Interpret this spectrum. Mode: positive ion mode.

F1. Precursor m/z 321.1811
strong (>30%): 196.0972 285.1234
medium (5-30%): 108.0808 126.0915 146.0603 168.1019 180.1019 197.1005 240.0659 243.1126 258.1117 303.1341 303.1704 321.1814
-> The ion is C17H25N2O4+. (p = 0.96). RT 3.0 min.
Annotated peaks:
- 108.0808 = C7H10N+
- 126.0915 = C7H12NO+
- 146.0603 = C9H8NO+
- 168.1019 = C9H14NO2+
- 180.1019 = C10H14NO2+
- 196.0972 = C10H14NO3+
- 243.1126 = C14H15N2O2+
- 303.1704 = C17H23N2O3+
- 321.1814 = C17H25N2O4+ precursor

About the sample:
Species: Homo sapiens
Mass spectrometer: Q Exactive
Study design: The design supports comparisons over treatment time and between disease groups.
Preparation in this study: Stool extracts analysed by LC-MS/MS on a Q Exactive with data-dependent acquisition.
Clinical group: inflammatory bowel disease
Material: feces
Time: week 2
Project: Untargeted Metabolomics Samples UCSD
Tags: untargeted metabolomics, LCMS
MassIVE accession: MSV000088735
